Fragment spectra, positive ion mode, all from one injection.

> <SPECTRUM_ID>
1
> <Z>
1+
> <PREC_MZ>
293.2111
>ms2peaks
275.2003  77 = C18H27O2+
133.1010  55
119.0855  54 = C9H11+
107.0857  84 = C8H11+
105.0700  54 = C8H9+
95.0858  75 = C7H11+
93.0702  70 = C7H9+
81.0703  100 = C6H9+
69.0704  49 = C5H9+
67.0547  79 = C5H7+
Call: Lipid FA 18:3;O2 (C18H30O4, [M+H-H2O]+), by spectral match. It comes off at 3.4 min.

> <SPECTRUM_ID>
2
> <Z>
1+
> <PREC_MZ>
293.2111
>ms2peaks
275.2003  79 = C18H27O2+
149.0961  39 = C10H13O+
133.1011  54
119.0856  51 = C9H11+
107.0858  89 = C8H11+
105.0701  44 = C8H9+
95.0858  57 = C7H11+
93.0702  47 = C7H9+
81.0703  100 = C6H9+
67.0548  54 = C5H7+
Call: FA 18:2;O3, C18H32O5, [M+H-2H2O]+ (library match). The places of the oxygens and of any double bond are not determined. It comes off at 3.4 min.

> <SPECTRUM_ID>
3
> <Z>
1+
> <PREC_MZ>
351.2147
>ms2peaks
351.2141  100 = precursor
121.1013  21
109.1014  22 = C8H13+
107.0859  29 = C8H11+
95.0858  31 = C7H11+
93.0702  39 = C7H9+
81.0703  37 = C6H9+
71.0861  25 = C5H11+
69.0704  20 = C5H9+
67.0548  42 = C5H7+
Call: Level 3: C20H30O5 | [M+H]+ | C=C1CCC2C(C)(CO)C(O)CCC2(C)C1CC(O)C1=CCOC1=O or isomer. It comes off at 3.4 min.

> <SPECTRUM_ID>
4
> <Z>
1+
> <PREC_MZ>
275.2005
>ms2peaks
275.2002  100 = precursor
260.0313  39
161.1324  28 = C12H17+
147.1166  68
133.1010  72
119.0856  55 = C9H11+
105.0701  62 = C8H9+
95.0859  27 = C7H11+
91.0544  32 = C7H7+
81.0703  26 = C6H9+
Call: Lipid FA 18:4;O (C18H28O3, [M+H-H2O]+), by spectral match. It comes off at 3.1 min.

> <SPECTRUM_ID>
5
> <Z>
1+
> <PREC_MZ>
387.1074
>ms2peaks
207.0284  29
192.0774  32 = C11H12O3+•
191.0700  100 = C11H11O3+
179.0336  49 = C9H7O4+
178.0621  15 = C10H10O3+•
177.0543  38 = C10H9O3+
176.0466  30 = C10H8O3+•
163.0751  30
162.0673  21
131.0492  25 = C9H7O+
Call: Formula C20H18O8, ion [M+H]+. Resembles Moluccanin (COc1cc(C2Oc3cc4oc(=O)ccc4cc3OC2CO)cc(OC)c1O) but not peak for peak; possibly an isomer. It comes off at 3.0 min.

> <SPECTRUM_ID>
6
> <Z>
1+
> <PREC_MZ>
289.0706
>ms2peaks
271.0598  7 = C15H11O5+
243.0649  25 = C14H11O4+
216.0737  6
215.0701  73 = C13H11O3+
195.0284  6 = C9H7O5+ (*C1Oc2cc(O)cc(O)c2C(=O)C1O)
167.0338  15 = C8H7O4+
153.0181  100 = C7H5O4+
149.0233  65 = C8H5O3+
114.0914  5
107.0494  47 = C7H7O+
Call: Dihydrokaempferol, C15H12O6, [M+H]+, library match (level 2). SMILES O=C1c2c(O)cc(O)cc2OC(c2ccc(O)cc2)C1O No standard was run, so an isomer is possible. It comes off at 2.3 min.

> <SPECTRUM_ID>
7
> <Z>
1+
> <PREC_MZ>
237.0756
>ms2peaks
237.0755  100 = precursor
222.0519  16 = C11H10O5+•
221.0443  5 = C11H9O5+
213.9228  4
207.0286  24 = C10H7O5+
204.0416  15 = C11H8O4+•
193.0496  4 = C10H9O4+
191.0338  12 = C10H7O4+
178.0627  3 = C10H10O3+•
176.0467  23 = C10H8O3+•
Call: Formula C12H12O5, ion [M+H]+. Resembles 6,7,8-trimethoxychromen-2-one (COc1cc2ccc(=O)oc2c(OC)c1OC) but not peak for peak; possibly an isomer. It comes off at 3.4 min.

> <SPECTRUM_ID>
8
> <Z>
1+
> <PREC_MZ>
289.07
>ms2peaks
243.0652  40 = C14H11O4+
237.0278  14
219.0182  17
215.0703  97 = C13H11O3+
181.0495  65
167.0338  16 = C8H7O4+
153.0182  100 = C7H5O4+
149.0233  100 = C8H5O3+
107.0495  62 = C7H7O+
64.0680  14
Call: Level 2: Dihydrokaempferol | C15H12O6 | [M+H]+ | O=C1c2c(O)cc(O)cc2OC(c2ccc(O)cc2)C1O. It comes off at 2.1 min.

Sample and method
Sample origin: Euphorbiaceae
MS platform: Q-Exactive Plus
Preparation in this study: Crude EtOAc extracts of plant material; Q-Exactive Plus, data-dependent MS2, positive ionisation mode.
Material: plant crude extract
Extract: ethyl acetate
Setting: New Caledonia
Method: Q-Exactive Plus, ddMS2, positive mode
Title: New Caledonian Euphorbiaceae part1
Keywords: euphorbiaceae, new-caledonia
